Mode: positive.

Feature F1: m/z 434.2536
434.254[410] "C24H36NO6+ (precursor)"
416.244[118] "C24H34NO5+ (H2O lost)"
193.086[50] "C11H13O3+"
98.097[999] "C6H12N+"
Annotation: C24H36NO6+; most likely C24H35NO6 as [M+H]+. No structure assigned. Estimated probability 0.92. Elutes at 422 s.
Candidates for C24H35NO6 [M+H]+, with the chance of each: CC1=CC2OC(=O)C(CN3CCCCC3)C2C(OC(=O)C(C)C)CC(C)(O)C=CC1=O 0.11; none of these 0.89

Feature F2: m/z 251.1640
251.164[321] "C15H23O3+ (precursor)"
233.154[999] "C15H21O2+ (H2O lost)"
215.143[120] "C15H19O+ (2 H2O lost)"
205.123[109] "C13H17O2+ (C2H6O lost)"
191.143[214] "C13H19O+ (C2H4O2 lost)"
191.107[108] "C12H15O2+ (C3H8O lost)"
189.127[251] "C13H17O+ (C2H6O2 lost)"
187.148[108] "C14H19+ (CH2O2 + H2O lost)"
175.112[121] "C12H15O+ (C3H8O2 lost)"
173.133[174] "C13H17+ (C2H6O3 lost)"
149.096[114] "C10H13O+"
147.117[125] "C11H15+"
145.101[149] "C11H13+"
135.080[103] "C9H11O+"
133.101[166] "C10H13+"
131.086[134] "C10H11+"
121.101[100] "C9H13+"
119.086[112] "C9H11+"
109.102[155] "C8H13+"
107.086[189] "C8H11+"
105.070[136] "C8H9+"
99.045[184] "C5H7O2+"
Annotation: C15H23O3+; most likely C15H22O3 as [M+H]+. No structure assigned. Estimated probability 0.95. Elutes at 420 s.

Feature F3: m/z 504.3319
504.332[755] "C29H46NO6+ (precursor)"
486.322[269] "C29H44NO5+ (H2O lost)"
430.332[69] "C27H44NO3+ (C2H2O3 lost)"
110.097[999] "C7H12N+"
93.070[59] "C7H9+"
Annotation: Ion formula C29H46NO6+; adduct and structure open. Estimated probability 1.00. Elutes at 421 s.

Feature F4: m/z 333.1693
333.169[999] "C19H25O5+ (precursor)"
315.196[142]
315.159[247] "C19H23O4+ (H2O lost)"
301.143[440] "C18H21O4+ (CH4O lost)"
287.165[154] "C18H23O3+ (CH2O2 lost)"
269.154[147] "C18H21O2+ (CH2O2 + H2O lost)"
259.133[127] "C16H19O3+ (C3H6O2 lost)"
255.138[166] "C17H19O2+ (C2H6O3 lost)"
241.123[261] "C16H17O2+ (C3H8O3 lost)"
205.085[310]
189.091[130] "C12H13O2+"
187.076[267] "C12H11O2+"
175.075[138] "C11H11O2+"
173.060[288] "C11H9O2+"
163.075[175] "C10H11O2+"
159.081[136] "C11H11O+"
137.060[191] "C8H9O2+"
131.086[120] "C10H11+"
131.049[365] "C9H7O+"
115.076[140] "C6H11O2+"
85.065[195] "C5H9O+"
81.071[129] "C6H9+"
Annotation: Ion formula C19H25O5+; adduct and structure open. Estimated probability 0.99. Elutes at 415 s.

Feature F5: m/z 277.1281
157.050[999] "C7H9O4+"
133.050[180] "C5H9O4+"
129.018[118] "C5H5O4+"
105.019[81] "C3H5O4+"
Annotation: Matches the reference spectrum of Triethyl citrate. Formula C12H20O7, ion [M+H]+, structure C(C)OC(=O)CC(O)(CC(=O)OCC)C(=O)OCC. Compound class: Organic acids and derivatives > Carboxylic acids and derivatives. Elutes at 412 s.

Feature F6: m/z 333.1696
333.169[999] "C19H25O5+ (precursor)"
315.196[173]
315.159[270] "C19H23O4+ (H2O lost)"
301.143[342] "C18H21O4+ (CH4O lost)"
287.164[176] "C18H23O3+ (CH2O2 lost)"
269.154[173] "C18H21O2+ (CH2O2 + H2O lost)"
259.133[130] "C16H19O3+ (C3H6O2 lost)"
255.138[126] "C17H19O2+ (C2H6O3 lost)"
241.122[174]
205.085[212]
189.091[187] "C12H13O2+"
187.075[254] "C12H11O2+"
177.091[123] "C11H13O2+"
173.060[266] "C11H9O2+"
163.075[141] "C10H11O2+"
137.060[170] "C8H9O2+"
131.049[270] "C9H7O+"
115.076[184] "C6H11O2+"
109.065[126] "C7H9O+"
95.086[127] "C7H11+"
85.065[136] "C5H9O+"
81.071[135] "C6H9+"
Annotation: Ion formula C19H25O5+; adduct and structure open. Estimated probability 0.99. Elutes at 421 s.

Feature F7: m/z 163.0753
163.075[311] "C10H11O2+ (precursor)"
145.065[63] "C10H9O+ (H2O lost)"
105.034[999] "C7H5O+ (C3H6O lost)"
95.050[57] "C6H7O+ (C4H4O lost)"
Annotation: Ion formula C10H11O2+; adduct and structure open. Estimated probability 1.00. Elutes at 424 s.

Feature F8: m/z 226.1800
226.180[999] "C13H24NO2+ (precursor)"
208.169[20]
208.141[18]
198.185[91] "C12H24NO+ (CO lost)"
196.169[26] "C12H22NO+ (CH2O lost)"
170.118[55] "C9H16NO2+ (C4H8 lost)"
169.110[47]
162.136[16]
142.123[251] "C8H16NO+ (C5H8O lost)"
141.115[34]
140.107[193] "C8H14NO+ (C5H10O lost)"
133.048[22]
128.107[28] "C7H14NO+ (C6H10O lost)"
126.091[18] "C7H12NO+"
122.104[15]
114.128[66] "C7H16N+"
112.112[50] "C7H14N+"
107.086[16] "C8H11+"
99.081[23] "C6H11O+"
86.060[14] "C4H8NO+"
84.081[15] "C5H10N+"
81.070[17] "C6H9+"
Annotation: C13H24NO2+; most likely C13H23NO2 as [M+H]+. No structure assigned. Estimated probability 0.83. Elutes at 423 s.

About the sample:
Source given for the study: environmental samples
Instrument: Q Exactive
Preparation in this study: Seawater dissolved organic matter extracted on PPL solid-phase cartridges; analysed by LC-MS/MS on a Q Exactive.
Setting: coastal survey (SMART)
Material: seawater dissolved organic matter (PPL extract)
Extract: PPL solid phase extraction
Title: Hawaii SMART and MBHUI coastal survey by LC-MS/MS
